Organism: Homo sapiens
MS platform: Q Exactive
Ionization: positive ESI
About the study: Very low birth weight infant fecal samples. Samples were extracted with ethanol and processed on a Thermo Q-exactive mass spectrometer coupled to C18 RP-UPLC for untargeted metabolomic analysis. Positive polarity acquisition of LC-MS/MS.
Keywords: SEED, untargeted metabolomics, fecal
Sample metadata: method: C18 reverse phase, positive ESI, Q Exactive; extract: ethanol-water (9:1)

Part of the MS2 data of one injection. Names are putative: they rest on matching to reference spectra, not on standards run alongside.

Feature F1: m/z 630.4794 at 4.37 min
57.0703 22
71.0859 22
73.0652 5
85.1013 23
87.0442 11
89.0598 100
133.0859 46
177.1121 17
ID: Ion C31H68NO11+, likely [M+NH4]+ of C31H64O11; structure open. Estimated probability 0.99.
Structure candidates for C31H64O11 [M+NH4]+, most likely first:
- CCCCCCCCCCCOCCOCCOCCOCCOCCOCCOCCOCCOCCOCCO 0.55
- not listed 0.45
Peaks:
- m/z 177.1121 C8H17O4+
- m/z 133.0859 C6H13O3+
- m/z 89.0598 C4H9O2+
- m/z 87.0442 C4H7O2+
- m/z 85.1013 C6H13+
- m/z 73.0652 C4H9O+
- m/z 71.0859 C5H11+
- m/z 57.0703 C4H9+

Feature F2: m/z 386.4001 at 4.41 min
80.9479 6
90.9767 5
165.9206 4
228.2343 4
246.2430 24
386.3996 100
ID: The ion is C24H52NO2+. Likely class: Organonitrogen compounds. Estimated probability 0.97.
Structure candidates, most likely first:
- didecyl-bis(2-hydroxyethyl)azanium, CCCCCCCCCC[N+](CCO)(CCO)CCCCCCCCCC as [M]+ 0.30
- didecyl-(2,3-dihydroxypropyl)-methylazanium, CCCCCCCCCC[N+](C)(CCCCCCCCCC)CC(O)CO as [M]+ 0.07
- Bis-(2-decyloxy-ethyl)-amine, CCCCCCCCCCOCCNCCOCCCCCCCCCC as [M+H]+ 0.05
- not listed 0.58
Peaks:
- m/z 386.3996 C24H52NO2+ (precursor)
- m/z 246.2430 C14H32NO2+ loss of C10H20

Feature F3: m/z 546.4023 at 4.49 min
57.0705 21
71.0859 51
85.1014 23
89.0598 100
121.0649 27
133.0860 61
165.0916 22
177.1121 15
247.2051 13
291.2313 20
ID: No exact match. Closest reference: Nonoxynol-9, CCCCCCCCCc1ccc(OCCOCCOCCOCCOCCOCCOCCOCCOCCO)cc1 ([M+NH4]+ 634.4525), shifted by -88.0524 (-C4H8O2). Likely C29H52O8, observed as [M+NH4]+. The scaffold is a hypothesis.
Peaks:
- m/z 291.2313 C19H31O2+
- m/z 247.2051 C17H27O+
- m/z 165.0916 C10H13O2+
- m/z 121.0649 C8H9O+
- m/z 85.1014 C6H13+
- m/z 71.0859 C5H11+
- m/z 57.0705 C4H9+

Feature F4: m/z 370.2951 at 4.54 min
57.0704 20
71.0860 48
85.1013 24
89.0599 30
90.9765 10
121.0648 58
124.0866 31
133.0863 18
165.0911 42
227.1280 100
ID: Ion C21H40NO4+, likely [M+NH4]+ of C21H36O4; structure open. Estimated probability 0.97.
Structure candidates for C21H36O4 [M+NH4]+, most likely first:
- CCCCCCC(C)(C)c1ccc(OCCOCCOCCO)cc1 0.30
- not listed 0.70
Peaks:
- m/z 227.1280 C12H19O4+ loss of C9H21N
- m/z 165.0911 C10H13O2+
- m/z 121.0648 C8H9O+
- m/z 85.1013 C6H13+
- m/z 71.0860 C5H11+
- m/z 57.0704 C4H9+

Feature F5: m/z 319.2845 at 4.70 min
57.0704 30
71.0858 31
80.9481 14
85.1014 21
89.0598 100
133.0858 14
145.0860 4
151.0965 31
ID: Putatively Triethylene Glycol Monododecyl Ether (C18H38O4, [M+H]+): C(CCCC)CCCCCCCOCCOCCOCCO Chain, branch and double-bond positions are not determined.
Peaks:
- m/z 151.0965 C6H15O4+ loss of C12H24
- m/z 85.1014 C6H13+
- m/z 71.0858 C5H11+
- m/z 57.0704 C4H9+

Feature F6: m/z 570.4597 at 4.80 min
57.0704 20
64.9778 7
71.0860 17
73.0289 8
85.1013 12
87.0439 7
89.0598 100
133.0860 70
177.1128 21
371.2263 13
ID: Ion C29H64NO9+, likely [M+NH4]+ of C29H60O9; structure open. Estimated probability 0.93.
Structure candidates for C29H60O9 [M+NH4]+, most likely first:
- CCCCCCCCCCCC(C)OCCOCCOCCOCCOCCOCCOCCOCCO 0.26
- CCCCCCCCCCCCCOCCOCCOCCOCCOCCOCCOCCOCCO 0.14
- CCCCCCCCCCC(CC)OCCOCCOCCOCCOCCOCCOCCOCCO (in silico) 0.04
- CCCCCCC(CCCCCC)OCCOCCOCCOCCOCCOCCOCCOCCO (in silico) 0.03
- not listed 0.53
Peaks:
- m/z 371.2263 C16H35O9+ loss of C13H29N
- m/z 177.1128 C8H17O4+
- m/z 133.0860 C6H13O3+
- m/z 89.0598 C4H9O2+
- m/z 87.0439 C4H7O2+
- m/z 85.1013 C6H13+
- m/z 73.0289 C3H5O2+
- m/z 71.0860 C5H11+
- m/z 57.0704 C4H9+

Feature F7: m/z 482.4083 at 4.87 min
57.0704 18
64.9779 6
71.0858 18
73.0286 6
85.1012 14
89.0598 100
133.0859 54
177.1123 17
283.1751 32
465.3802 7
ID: Ion C25H56NO7+, likely [M+NH4]+ of C25H52O7; structure open. Estimated probability 0.98.
Structure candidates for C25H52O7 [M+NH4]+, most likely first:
- CCCCCCCCCCCCCOCCOCCOCCOCCOCCOCCO 0.30
- CC(C)CCCCCCCCCCOCCOCCOCCOCCOCCOCCO 0.11
- not listed 0.59
Peaks:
- m/z 465.3802 C25H53O7+ loss of NH3
- m/z 283.1751 C12H27O7+ loss of C13H29N
- m/z 85.1012 C6H13+
- m/z 73.0286 C3H5O2+
- m/z 71.0858 C5H11+
- m/z 57.0704 C4H9+

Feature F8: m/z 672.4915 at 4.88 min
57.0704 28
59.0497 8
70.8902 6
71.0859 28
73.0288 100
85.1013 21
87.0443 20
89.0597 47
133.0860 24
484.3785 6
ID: Ion C33H70NO12+, likely [M+NH4]+ of C33H66O12; structure open. Estimated probability 0.94.
Peaks:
- m/z 133.0860 C6H13O3+
- m/z 89.0597 C4H9O2+
- m/z 87.0443 C4H7O2+
- m/z 85.1013 C6H13+
- m/z 73.0288 C3H5O2+
- m/z 71.0859 C5H11+
- m/z 59.0497 C3H7O+
- m/z 57.0704 C4H9+
